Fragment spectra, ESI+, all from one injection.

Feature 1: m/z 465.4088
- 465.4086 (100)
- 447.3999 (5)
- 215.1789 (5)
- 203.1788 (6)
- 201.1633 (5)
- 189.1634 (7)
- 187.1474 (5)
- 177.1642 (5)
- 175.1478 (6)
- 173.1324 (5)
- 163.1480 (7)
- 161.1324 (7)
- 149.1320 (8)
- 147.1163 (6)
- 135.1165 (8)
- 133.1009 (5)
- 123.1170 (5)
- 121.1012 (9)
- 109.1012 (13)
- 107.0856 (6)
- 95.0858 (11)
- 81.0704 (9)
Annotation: The ion is best explained as C33H53O+. Elutes at 17.8 min.
Peak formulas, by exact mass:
m/z 81.0704 C6H9+
m/z 95.0858 C7H11+
m/z 107.0856 C8H11+
m/z 109.1012 C8H13+
m/z 121.1012 C9H13+
m/z 123.1170 C9H15+
m/z 133.1009 C10H13+
m/z 135.1165 C10H15+
m/z 147.1163 C11H15+
m/z 149.1320 C11H17+
m/z 161.1324 C12H17+
m/z 163.1480 C12H19+
m/z 173.1324 C13H17+
m/z 175.1478 C13H19+
m/z 177.1642 C13H21+
m/z 187.1474 C14H19+
m/z 189.1634 C14H21+
m/z 201.1633 C15H21+
m/z 203.1788 C15H23+
m/z 215.1789 C16H23+
m/z 465.4086 C33H53O+ (precursor)

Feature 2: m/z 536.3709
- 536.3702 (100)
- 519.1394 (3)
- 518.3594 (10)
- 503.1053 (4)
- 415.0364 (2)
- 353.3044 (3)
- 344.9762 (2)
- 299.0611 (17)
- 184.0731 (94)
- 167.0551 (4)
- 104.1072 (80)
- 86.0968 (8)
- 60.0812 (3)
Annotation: Lipid: LPC 19:1 (C27H54NO7P, [M+H]+). Elutes at 18.0 min.
Peak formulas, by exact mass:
m/z 86.0968 C5H12N+
m/z 104.1072 C5H14NO+
m/z 184.0731 C5H15NO4P+
m/z 518.3594 C27H53NO6P+ loss of H2O
m/z 536.3702 C27H55NO7P+ (precursor)

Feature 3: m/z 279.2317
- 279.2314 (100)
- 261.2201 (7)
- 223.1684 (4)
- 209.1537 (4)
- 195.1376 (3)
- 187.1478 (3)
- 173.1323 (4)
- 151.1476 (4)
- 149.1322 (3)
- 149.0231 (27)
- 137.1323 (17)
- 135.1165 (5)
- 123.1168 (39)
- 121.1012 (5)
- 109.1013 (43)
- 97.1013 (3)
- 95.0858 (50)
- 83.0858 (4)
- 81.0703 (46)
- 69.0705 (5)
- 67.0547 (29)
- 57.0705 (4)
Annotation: Ion formula C18H31O2+; adduct and structure open. Class: Fatty Acyls. Elutes at 18.0 min.
Peak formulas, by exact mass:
m/z 57.0705 C4H9+
m/z 67.0547 C5H7+
m/z 69.0705 C5H9+
m/z 81.0703 C6H9+
m/z 83.0858 C6H11+
m/z 95.0858 C7H11+
m/z 97.1013 C7H13+
m/z 109.1013 C8H13+
m/z 121.1012 C9H13+
m/z 123.1168 C9H15+
m/z 135.1165 C10H15+
m/z 137.1323 C10H17+
m/z 149.1322 C11H17+
m/z 151.1476 C11H19+
m/z 195.1376 C12H19O2+ loss of C6H12
m/z 209.1537 C13H21O2+ loss of C5H10
m/z 223.1684 C14H23O2+ loss of C4H8
m/z 279.2314 C18H31O2+ (precursor)

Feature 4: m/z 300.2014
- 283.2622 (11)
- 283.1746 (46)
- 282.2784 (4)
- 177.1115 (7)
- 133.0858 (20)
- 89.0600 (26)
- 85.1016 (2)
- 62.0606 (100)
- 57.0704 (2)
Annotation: Ion formula C12H30NO7+; adduct and structure open. Class: Organooxygen compounds. Elutes at 18.2 min.
Peak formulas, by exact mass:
m/z 89.0600 C4H9O2+
m/z 133.0858 C6H13O3+
m/z 283.1746 C12H27O7+ loss of NH3

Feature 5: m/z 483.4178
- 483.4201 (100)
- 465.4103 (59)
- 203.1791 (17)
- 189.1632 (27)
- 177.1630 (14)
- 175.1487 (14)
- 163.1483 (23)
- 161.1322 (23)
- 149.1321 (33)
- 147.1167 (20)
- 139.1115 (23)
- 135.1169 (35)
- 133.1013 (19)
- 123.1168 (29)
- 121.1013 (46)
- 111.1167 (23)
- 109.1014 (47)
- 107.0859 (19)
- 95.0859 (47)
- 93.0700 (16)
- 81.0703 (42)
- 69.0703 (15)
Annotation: Level 3: related to the [M+H-2H2O]+ ion of Protopanaxadiol, CC(C)=CCCC(C)(O)C1CCC2(C)C1C(O)CC1C3(C)CCC(O)C(C)(C)C3CCC12C, with +C3H6O (+58.0419 Da). Ion formula C33H55O2+. The scaffold is a hypothesis. Elutes at 18.2 min.
Peak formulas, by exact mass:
m/z 69.0703 C5H9+
m/z 81.0703 C6H9+
m/z 93.0700 C7H9+
m/z 95.0859 C7H11+
m/z 107.0859 C8H11+
m/z 109.1014 C8H13+
m/z 121.1013 C9H13+
m/z 123.1168 C9H15+
m/z 133.1013 C10H13+
m/z 135.1169 C10H15+
m/z 139.1115 C9H15O+
m/z 147.1167 C11H15+
m/z 149.1321 C11H17+
m/z 161.1322 C12H17+
m/z 163.1483 C12H19+
m/z 175.1487 C13H19+
m/z 177.1630 C13H21+
m/z 189.1632 C14H21+
m/z 203.1791 C15H23+
m/z 465.4103 C33H53O+ loss of H2O
m/z 483.4201 C33H55O2+ (precursor)

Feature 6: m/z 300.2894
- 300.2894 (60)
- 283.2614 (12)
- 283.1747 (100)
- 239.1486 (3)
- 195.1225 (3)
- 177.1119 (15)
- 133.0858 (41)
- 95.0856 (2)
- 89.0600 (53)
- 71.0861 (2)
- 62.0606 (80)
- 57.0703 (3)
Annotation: Lipid: NAE 16:0 (C18H37NO2, [M+H]+). Elutes at 18.2 min.
Peak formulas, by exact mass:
m/z 62.0606 C2H8NO+
m/z 300.2894 C18H38NO2+ (precursor)

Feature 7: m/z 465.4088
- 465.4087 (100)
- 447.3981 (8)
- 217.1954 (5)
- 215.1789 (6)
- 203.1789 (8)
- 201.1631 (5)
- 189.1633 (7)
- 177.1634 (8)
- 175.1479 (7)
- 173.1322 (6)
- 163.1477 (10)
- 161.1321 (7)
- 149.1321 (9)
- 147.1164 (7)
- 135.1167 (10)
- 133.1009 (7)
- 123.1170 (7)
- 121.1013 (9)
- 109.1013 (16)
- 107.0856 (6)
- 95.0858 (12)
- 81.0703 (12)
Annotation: Ion formula C33H53O+; adduct and structure open. Another ion of the same compound would help confirm this. Elutes at 18.2 min.
Peak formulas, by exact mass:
m/z 81.0703 C6H9+
m/z 95.0858 C7H11+
m/z 107.0856 C8H11+
m/z 109.1013 C8H13+
m/z 121.1013 C9H13+
m/z 123.1170 C9H15+
m/z 133.1009 C10H13+
m/z 135.1167 C10H15+
m/z 147.1164 C11H15+
m/z 149.1321 C11H17+
m/z 161.1321 C12H17+
m/z 163.1477 C12H19+
m/z 173.1322 C13H17+
m/z 175.1479 C13H19+
m/z 177.1634 C13H21+
m/z 189.1633 C14H21+
m/z 201.1631 C15H21+
m/z 203.1789 C15H23+
m/z 215.1789 C16H23+
m/z 217.1954 C16H25+
m/z 447.3981 C33H51+ loss of H2O
m/z 465.4087 C33H53O+ (precursor)

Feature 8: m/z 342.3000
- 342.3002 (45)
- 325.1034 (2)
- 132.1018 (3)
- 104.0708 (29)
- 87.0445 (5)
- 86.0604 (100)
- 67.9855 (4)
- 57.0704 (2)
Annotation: [M+H]+, C20H39NO3, CCCCCCCCCCCCCCCC(=O)NCCCC(=O)O, GABA-C16:0 [level 2] The spectrum does not separate it from N-Stearoylglycine. Elutes at 18.2 min.
Peak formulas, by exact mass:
m/z 57.0704 C4H9+
m/z 86.0604 C4H8NO+
m/z 87.0445 C4H7O2+
m/z 104.0708 C4H10NO2+
m/z 342.3002 C20H40NO3+ (precursor)

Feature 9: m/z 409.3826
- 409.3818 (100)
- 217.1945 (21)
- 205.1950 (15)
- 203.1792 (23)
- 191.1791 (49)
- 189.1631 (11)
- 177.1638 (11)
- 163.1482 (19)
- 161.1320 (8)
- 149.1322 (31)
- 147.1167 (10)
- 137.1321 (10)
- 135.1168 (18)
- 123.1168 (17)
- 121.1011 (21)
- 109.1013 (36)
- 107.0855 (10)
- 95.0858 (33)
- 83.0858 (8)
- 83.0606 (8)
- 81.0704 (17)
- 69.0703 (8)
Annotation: Ion formula C30H49+; adduct and structure open. Elutes at 18.2 min.
Peak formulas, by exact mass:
m/z 69.0703 C5H9+
m/z 81.0704 C6H9+
m/z 83.0858 C6H11+
m/z 95.0858 C7H11+
m/z 107.0855 C8H11+
m/z 109.1013 C8H13+
m/z 121.1011 C9H13+
m/z 123.1168 C9H15+
m/z 135.1168 C10H15+
m/z 137.1321 C10H17+
m/z 147.1167 C11H15+
m/z 149.1322 C11H17+
m/z 161.1320 C12H17+
m/z 163.1482 C12H19+
m/z 177.1638 C13H21+
m/z 189.1631 C14H21+
m/z 191.1791 C14H23+
m/z 203.1792 C15H23+
m/z 205.1950 C15H25+
m/z 217.1945 C16H25+
m/z 409.3818 C30H49+ (precursor)

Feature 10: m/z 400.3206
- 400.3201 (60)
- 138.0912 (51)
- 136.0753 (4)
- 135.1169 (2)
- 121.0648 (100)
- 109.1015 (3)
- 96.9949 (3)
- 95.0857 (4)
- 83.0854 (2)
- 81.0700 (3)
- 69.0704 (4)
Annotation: FA 18:2 amide of tyramine, C26H41NO2, [M+H]+ (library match). Ambiguous: *NCc1cccc(OC)c1 with * = one 18:2 acyl chain fits too. Compound class: N-acyl amide. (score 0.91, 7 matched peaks). Elutes at 18.3 min.
Peak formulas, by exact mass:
m/z 81.0700 C6H9+
m/z 83.0854 C6H11+
m/z 95.0857 C7H11+
m/z 109.1015 C8H13+
m/z 121.0648 C8H9O+
m/z 135.1169 C10H15+
m/z 136.0753 C8H10NO+
m/z 138.0912 C8H12NO+
m/z 400.3201 C26H42NO2+ (precursor)

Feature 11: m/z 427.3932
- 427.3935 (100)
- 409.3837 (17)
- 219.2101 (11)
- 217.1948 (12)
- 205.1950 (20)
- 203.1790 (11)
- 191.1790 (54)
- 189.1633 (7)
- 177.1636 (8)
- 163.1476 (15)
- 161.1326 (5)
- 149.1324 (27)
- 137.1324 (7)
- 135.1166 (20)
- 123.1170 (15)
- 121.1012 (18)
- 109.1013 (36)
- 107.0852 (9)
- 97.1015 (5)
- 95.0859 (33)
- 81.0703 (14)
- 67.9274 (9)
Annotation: Likely formula C30H50O ([M+H]+, ion C30H51O+). Elutes at 18.3 min.
Ranked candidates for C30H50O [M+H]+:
Friedelin, CC1C(=O)CCC2C1(C)CCC1C2(C)CCC2(C)C3CC(C)(C)CCC3(C)CCC12C: 0.48
Germanicol, CC1(C)C=C2C3CCC4C5(C)CCC(O)C(C)(C)C5CCC4(C)C3(C)CCC2(C)CC1: 0.08
CC1C(=O)CCC2C1(C)CCC1(C)C3(C)CCC4(C)CCC(C)(C)CC4C3CCC21C: 0.05
CC1CC(C)(C)CC2C1CCC1(C)C3CCC4(C)C(C)C(=O)CCC4C3(C)CCC21C: 0.03
other: 0.36
Peak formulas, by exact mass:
m/z 81.0703 C6H9+
m/z 95.0859 C7H11+
m/z 97.1015 C7H13+
m/z 107.0852 C8H11+
m/z 109.1013 C8H13+
m/z 121.1012 C9H13+
m/z 123.1170 C9H15+
m/z 135.1166 C10H15+
m/z 137.1324 C10H17+
m/z 149.1324 C11H17+
m/z 161.1326 C12H17+
m/z 163.1476 C12H19+
m/z 177.1636 C13H21+
m/z 189.1633 C14H21+
m/z 191.1790 C14H23+
m/z 203.1790 C15H23+
m/z 205.1950 C15H25+
m/z 217.1948 C16H25+
m/z 219.2101 C16H27+
m/z 409.3837 C30H49+ loss of H2O
m/z 427.3935 C30H51O+ (precursor)

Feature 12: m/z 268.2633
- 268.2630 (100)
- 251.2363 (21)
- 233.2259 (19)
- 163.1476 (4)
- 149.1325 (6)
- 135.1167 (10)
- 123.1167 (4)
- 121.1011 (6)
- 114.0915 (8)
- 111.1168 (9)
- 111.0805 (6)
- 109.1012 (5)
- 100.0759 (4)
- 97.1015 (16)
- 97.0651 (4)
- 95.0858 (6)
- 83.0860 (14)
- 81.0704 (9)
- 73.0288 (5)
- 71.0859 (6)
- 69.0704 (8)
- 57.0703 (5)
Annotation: Ion formula C17H34NO+; adduct and structure open. Elutes at 18.3 min.
Peak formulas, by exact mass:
m/z 57.0703 C4H9+
m/z 69.0704 C5H9+
m/z 71.0859 C5H11+
m/z 81.0704 C6H9+
m/z 83.0860 C6H11+
m/z 95.0858 C7H11+
m/z 97.0651 C6H9O+
m/z 97.1015 C7H13+
m/z 100.0759 C5H10NO+
m/z 109.1012 C8H13+
m/z 111.0805 C7H11O+
m/z 111.1168 C8H15+
m/z 114.0915 C6H12NO+
m/z 121.1011 C9H13+
m/z 123.1167 C9H15+
m/z 135.1167 C10H15+
m/z 233.2259 C17H29+ loss of H2O + NH3
m/z 251.2363 C17H31O+ loss of NH3
m/z 268.2630 C17H34NO+ (precursor)

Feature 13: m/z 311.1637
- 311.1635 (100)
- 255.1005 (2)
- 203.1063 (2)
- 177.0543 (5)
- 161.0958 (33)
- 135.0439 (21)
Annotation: [M+H]+ of Avobenzone (C20H22O3); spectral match. COc1ccc(C(=O)CC(=O)c2ccc(C(C)(C)C)cc2)cc1. Class: Linear 1,3-diarylpropanoids. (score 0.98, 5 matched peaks). Elutes at 18.3 min.
Peak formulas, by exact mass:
m/z 135.0439 C8H7O2+ methylenedioxybenzyl or methoxybenzoyl
m/z 161.0958 C11H13O+ (piece *C(=O)c1ccc(C(C)(C)C)cc1)
m/z 177.0543 C10H9O3+ (piece *C(=O)CC(=O)c1ccc(OC)cc1)
m/z 203.1063 C13H15O2+ (piece *C(=O)CC(=O)c1ccc(C(C)(C)C)cc1)
m/z 311.1635 C20H23O3+ (precursor)

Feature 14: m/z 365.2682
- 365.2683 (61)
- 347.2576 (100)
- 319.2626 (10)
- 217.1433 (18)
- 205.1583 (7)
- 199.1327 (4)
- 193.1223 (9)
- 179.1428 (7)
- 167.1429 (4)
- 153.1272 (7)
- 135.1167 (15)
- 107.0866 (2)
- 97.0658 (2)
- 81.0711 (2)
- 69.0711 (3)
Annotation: Likely formula C22H36O4 ([M+H]+, ion C22H37O4+). Class: Fatty Acyls. Elutes at 18.3 min.
Ranked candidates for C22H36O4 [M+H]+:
CCCCCc1oc(C(=O)CCCCCCCCCC(=O)O)c(C)c1C (in silico): 0.19
other: 0.81
Peak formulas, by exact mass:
m/z 135.1167 C10H15+
m/z 153.1272 C10H17O+
m/z 167.1429 C11H19O+
m/z 179.1428 C12H19O+
m/z 193.1223 C12H17O2+
m/z 205.1583 C14H21O+
m/z 217.1433 C11H21O4+
m/z 319.2626 C21H35O2+ loss of CH2O2
m/z 347.2576 C22H35O3+ loss of H2O
m/z 365.2683 C22H37O4+ (precursor)

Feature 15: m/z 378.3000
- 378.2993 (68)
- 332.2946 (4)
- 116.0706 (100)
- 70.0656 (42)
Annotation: Ion formula C23H40NO3+; adduct and structure open. Elutes at 18.3 min.
Peak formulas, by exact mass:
m/z 70.0656 C4H8N+
m/z 116.0706 C5H10NO2+
m/z 378.2993 C23H40NO3+ (precursor)

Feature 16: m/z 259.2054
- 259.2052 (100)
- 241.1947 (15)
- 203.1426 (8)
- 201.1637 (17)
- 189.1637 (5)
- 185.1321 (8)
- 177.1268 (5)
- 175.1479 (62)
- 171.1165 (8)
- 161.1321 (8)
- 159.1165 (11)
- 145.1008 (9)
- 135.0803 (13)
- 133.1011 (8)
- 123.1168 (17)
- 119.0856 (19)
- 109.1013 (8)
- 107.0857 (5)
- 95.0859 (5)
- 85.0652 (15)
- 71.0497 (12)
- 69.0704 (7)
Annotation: Ion formula C18H27O+; adduct and structure open. Elutes at 18.4 min.
Peak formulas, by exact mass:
m/z 69.0704 C5H9+
m/z 71.0497 C4H7O+
m/z 85.0652 C5H9O+
m/z 95.0859 C7H11+
m/z 107.0857 C8H11+
m/z 109.1013 C8H13+
m/z 119.0856 C9H11+
m/z 123.1168 C9H15+
m/z 133.1011 C10H13+
m/z 135.0803 C9H11O+
m/z 145.1008 C11H13+
m/z 159.1165 C12H15+
m/z 161.1321 C12H17+ loss of C6H10O
m/z 171.1165 C13H15+ loss of C5H12O
m/z 175.1479 C13H19+ loss of C5H8O
m/z 177.1268 C12H17O+ loss of C6H10
m/z 185.1321 C14H17+ loss of C4H10O
m/z 189.1637 C14H21+ loss of C4H6O
m/z 201.1637 C15H21+ loss of C3H6O
m/z 203.1426 C14H19O+ loss of C4H8
m/z 241.1947 C18H25+ loss of H2O
m/z 259.2052 C18H27O+ (precursor)

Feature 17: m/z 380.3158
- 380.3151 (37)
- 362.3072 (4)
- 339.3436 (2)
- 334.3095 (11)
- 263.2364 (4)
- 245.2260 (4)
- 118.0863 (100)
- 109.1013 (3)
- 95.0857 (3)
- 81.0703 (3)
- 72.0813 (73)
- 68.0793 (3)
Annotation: Likely formula C23H41NO3 ([M+H]+, ion C23H42NO3+). Class: Carboxylic acids and derivatives. Elutes at 18.4 min.
Peak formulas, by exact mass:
m/z 72.0813 C4H10N+
m/z 118.0863 C5H12NO2+
m/z 334.3095 C22H40NO+ loss of CH2O2
m/z 380.3151 C23H42NO3+ (precursor)

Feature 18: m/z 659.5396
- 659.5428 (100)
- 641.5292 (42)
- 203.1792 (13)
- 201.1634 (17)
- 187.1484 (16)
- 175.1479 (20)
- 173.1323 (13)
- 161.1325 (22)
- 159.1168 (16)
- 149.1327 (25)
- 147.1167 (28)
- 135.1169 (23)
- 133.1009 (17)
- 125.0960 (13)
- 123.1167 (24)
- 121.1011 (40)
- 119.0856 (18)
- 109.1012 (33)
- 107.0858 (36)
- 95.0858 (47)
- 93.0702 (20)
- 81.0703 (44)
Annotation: Formula only (level 4): ion C45H71O3+; adduct uncertain. Elutes at 18.5 min.
Peak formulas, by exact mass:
m/z 81.0703 C6H9+
m/z 93.0702 C7H9+
m/z 95.0858 C7H11+
m/z 107.0858 C8H11+
m/z 109.1012 C8H13+
m/z 119.0856 C9H11+
m/z 121.1011 C9H13+
m/z 123.1167 C9H15+
m/z 125.0960 C8H13O+
m/z 133.1009 C10H13+
m/z 135.1169 C10H15+
m/z 147.1167 C11H15+
m/z 149.1327 C11H17+
m/z 159.1168 C12H15+
m/z 161.1325 C12H17+
m/z 173.1323 C13H17+
m/z 175.1479 C13H19+
m/z 187.1484 C14H19+
m/z 201.1634 C15H21+
m/z 203.1792 C15H23+
m/z 641.5292 C45H69O2+ loss of H2O
m/z 659.5428 C45H71O3+ (precursor)

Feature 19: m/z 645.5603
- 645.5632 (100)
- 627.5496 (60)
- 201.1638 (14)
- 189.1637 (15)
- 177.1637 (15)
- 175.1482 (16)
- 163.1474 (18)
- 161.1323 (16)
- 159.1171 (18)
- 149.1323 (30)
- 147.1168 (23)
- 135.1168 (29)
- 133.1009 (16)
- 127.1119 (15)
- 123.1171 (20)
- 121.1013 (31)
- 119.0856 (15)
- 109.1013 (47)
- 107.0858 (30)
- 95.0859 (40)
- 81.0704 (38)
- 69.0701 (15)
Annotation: Level 4: C45H73O2+. Elutes at 18.6 min.
Peak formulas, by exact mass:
m/z 69.0701 C5H9+
m/z 81.0704 C6H9+
m/z 95.0859 C7H11+
m/z 107.0858 C8H11+
m/z 109.1013 C8H13+
m/z 119.0856 C9H11+
m/z 121.1013 C9H13+
m/z 123.1171 C9H15+
m/z 127.1119 C8H15O+
m/z 133.1009 C10H13+
m/z 135.1168 C10H15+
m/z 147.1168 C11H15+
m/z 149.1323 C11H17+
m/z 159.1171 C12H15+
m/z 161.1323 C12H17+
m/z 163.1474 C12H19+
m/z 175.1482 C13H19+
m/z 177.1637 C13H21+
m/z 189.1637 C14H21+
m/z 201.1638 C15H21+
m/z 627.5496 C45H71O+ loss of H2O
m/z 645.5632 C45H73O2+ (precursor)

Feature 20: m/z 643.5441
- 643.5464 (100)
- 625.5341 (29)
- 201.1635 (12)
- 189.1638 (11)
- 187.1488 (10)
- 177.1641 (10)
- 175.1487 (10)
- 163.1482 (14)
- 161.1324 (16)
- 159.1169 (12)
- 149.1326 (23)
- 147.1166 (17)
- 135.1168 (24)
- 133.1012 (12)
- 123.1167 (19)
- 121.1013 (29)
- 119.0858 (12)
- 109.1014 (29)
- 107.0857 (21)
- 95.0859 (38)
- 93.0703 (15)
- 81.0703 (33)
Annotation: Precursor ion composition C45H71O2+; no structure assigned. Elutes at 18.7 min.
Peak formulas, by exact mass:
m/z 81.0703 C6H9+
m/z 93.0703 C7H9+
m/z 95.0859 C7H11+
m/z 107.0857 C8H11+
m/z 109.1014 C8H13+
m/z 119.0858 C9H11+
m/z 121.1013 C9H13+
m/z 123.1167 C9H15+
m/z 133.1012 C10H13+
m/z 135.1168 C10H15+
m/z 147.1166 C11H15+
m/z 149.1326 C11H17+
m/z 159.1169 C12H15+
m/z 161.1324 C12H17+
m/z 163.1482 C12H19+
m/z 175.1487 C13H19+
m/z 177.1641 C13H21+
m/z 187.1488 C14H19+
m/z 189.1638 C14H21+
m/z 201.1635 C15H21+
m/z 625.5341 C45H69O+ loss of H2O
m/z 643.5464 C45H71O2+ (precursor)

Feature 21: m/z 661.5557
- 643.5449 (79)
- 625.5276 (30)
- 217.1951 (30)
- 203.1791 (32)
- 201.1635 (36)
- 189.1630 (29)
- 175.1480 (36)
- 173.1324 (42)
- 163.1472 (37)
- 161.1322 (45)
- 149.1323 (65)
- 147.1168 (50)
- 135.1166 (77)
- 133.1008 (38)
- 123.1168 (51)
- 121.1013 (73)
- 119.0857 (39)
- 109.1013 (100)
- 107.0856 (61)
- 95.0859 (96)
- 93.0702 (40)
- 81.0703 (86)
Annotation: Level 4: C45H73O3+. Elutes at 18.7 min.
Peak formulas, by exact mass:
m/z 81.0703 C6H9+
m/z 93.0702 C7H9+
m/z 95.0859 C7H11+
m/z 107.0856 C8H11+
m/z 109.1013 C8H13+
m/z 119.0857 C9H11+
m/z 121.1013 C9H13+
m/z 123.1168 C9H15+
m/z 133.1008 C10H13+
m/z 135.1166 C10H15+
m/z 147.1168 C11H15+
m/z 149.1323 C11H17+
m/z 161.1322 C12H17+
m/z 163.1472 C12H19+
m/z 173.1324 C13H17+
m/z 175.1480 C13H19+
m/z 189.1630 C14H21+
m/z 201.1635 C15H21+
m/z 203.1791 C15H23+
m/z 217.1951 C16H25+
m/z 643.5449 C45H71O2+ loss of H2O

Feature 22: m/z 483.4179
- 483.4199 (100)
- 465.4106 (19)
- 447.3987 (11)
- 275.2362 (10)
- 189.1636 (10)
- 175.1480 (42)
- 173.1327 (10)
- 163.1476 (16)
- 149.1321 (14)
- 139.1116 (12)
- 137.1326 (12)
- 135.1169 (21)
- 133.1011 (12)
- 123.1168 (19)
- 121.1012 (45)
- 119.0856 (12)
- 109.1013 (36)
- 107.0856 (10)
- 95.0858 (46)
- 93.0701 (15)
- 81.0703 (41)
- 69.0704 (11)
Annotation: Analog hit: Protopanaxadiol | CC(C)=CCCC(C)(O)C1CCC2(C)C1C(O)CC1C3(C)CCC(O)C(C)(C)C3CCC12C | [M+H-2H2O]+ | delta +58.0419 | +C3H6O. That gives C33H55O2+. The scaffold is a hypothesis. Elutes at 18.8 min.
Peak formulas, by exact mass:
m/z 69.0704 C5H9+
m/z 81.0703 C6H9+
m/z 93.0701 C7H9+
m/z 95.0858 C7H11+
m/z 107.0856 C8H11+
m/z 109.1013 C8H13+
m/z 119.0856 C9H11+
m/z 121.1012 C9H13+
m/z 123.1168 C9H15+
m/z 133.1011 C10H13+
m/z 135.1169 C10H15+
m/z 137.1326 C10H17+
m/z 139.1116 C9H15O+
m/z 149.1321 C11H17+
m/z 163.1476 C12H19+
m/z 173.1327 C13H17+
m/z 175.1480 C13H19+
m/z 189.1636 C14H21+
m/z 275.2362 C19H31O+
m/z 483.4199 C33H55O2+ (precursor)

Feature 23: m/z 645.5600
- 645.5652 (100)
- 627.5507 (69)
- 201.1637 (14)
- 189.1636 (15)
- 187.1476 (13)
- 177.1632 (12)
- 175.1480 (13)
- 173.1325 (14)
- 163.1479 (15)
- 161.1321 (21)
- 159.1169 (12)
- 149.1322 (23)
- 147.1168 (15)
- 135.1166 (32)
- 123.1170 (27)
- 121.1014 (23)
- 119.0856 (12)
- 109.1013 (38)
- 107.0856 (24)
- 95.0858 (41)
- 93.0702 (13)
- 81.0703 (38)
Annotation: No annotation. Elutes at 19.1 min.

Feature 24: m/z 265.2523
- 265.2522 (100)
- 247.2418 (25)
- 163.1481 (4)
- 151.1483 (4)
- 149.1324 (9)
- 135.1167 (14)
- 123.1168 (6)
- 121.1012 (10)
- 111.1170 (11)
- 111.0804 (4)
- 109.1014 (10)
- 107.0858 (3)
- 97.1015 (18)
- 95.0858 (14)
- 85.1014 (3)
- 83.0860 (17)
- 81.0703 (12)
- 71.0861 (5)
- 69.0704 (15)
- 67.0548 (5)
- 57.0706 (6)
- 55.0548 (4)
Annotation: Ion formula C18H33O+; adduct and structure open. Class: Fatty Acyls. Elutes at 19.1 min.
Peak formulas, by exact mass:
m/z 55.0548 C4H7+
m/z 57.0706 C4H9+
m/z 67.0548 C5H7+
m/z 69.0704 C5H9+
m/z 71.0861 C5H11+
m/z 81.0703 C6H9+
m/z 83.0860 C6H11+
m/z 85.1014 C6H13+
m/z 95.0858 C7H11+
m/z 97.1015 C7H13+
m/z 107.0858 C8H11+
m/z 109.1014 C8H13+
m/z 111.0804 C7H11O+
m/z 111.1170 C8H15+
m/z 121.1012 C9H13+
m/z 123.1168 C9H15+
m/z 135.1167 C10H15+
m/z 149.1324 C11H17+
m/z 151.1483 C11H19+
m/z 163.1481 C12H19+
m/z 247.2418 C18H31+ loss of H2O
m/z 265.2522 C18H33O+ (precursor)

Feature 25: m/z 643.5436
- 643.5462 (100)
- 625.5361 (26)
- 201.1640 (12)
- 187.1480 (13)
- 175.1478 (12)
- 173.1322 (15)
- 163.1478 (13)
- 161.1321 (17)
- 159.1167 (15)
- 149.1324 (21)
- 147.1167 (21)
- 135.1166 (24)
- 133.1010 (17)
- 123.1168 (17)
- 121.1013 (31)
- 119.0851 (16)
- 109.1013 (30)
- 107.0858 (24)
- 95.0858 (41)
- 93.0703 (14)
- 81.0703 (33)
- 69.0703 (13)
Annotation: Level 4: C45H71O2+. Elutes at 19.3 min.
Peak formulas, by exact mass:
m/z 69.0703 C5H9+
m/z 81.0703 C6H9+
m/z 93.0703 C7H9+
m/z 95.0858 C7H11+
m/z 107.0858 C8H11+
m/z 109.1013 C8H13+
m/z 119.0851 C9H11+
m/z 121.1013 C9H13+
m/z 123.1168 C9H15+
m/z 133.1010 C10H13+
m/z 135.1166 C10H15+
m/z 147.1167 C11H15+
m/z 149.1324 C11H17+
m/z 159.1167 C12H15+
m/z 161.1321 C12H17+
m/z 163.1478 C12H19+
m/z 173.1322 C13H17+
m/z 175.1478 C13H19+
m/z 187.1480 C14H19+
m/z 201.1640 C15H21+
m/z 643.5462 C45H71O2+ (precursor)

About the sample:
Organism or sample type: Solanum
MS platform: Q Exactive Plus
Study design: Herbarium leaf specimens from 15 Solanum species were profiled by untargeted LC-MS/MS. The design is a survey of species chemistry, with no treatment groups.
Preparation in this study: Herbarium plant material extracted; LC-MS/MS on Q Exactive Plus in positive mode.
This injection: method: positive mode, Q Exactive Plus; material: herbarium plant specimen
Project: RFA Herbarium Solanum samples 2018
Keywords: Solanum, Herbarium
Repository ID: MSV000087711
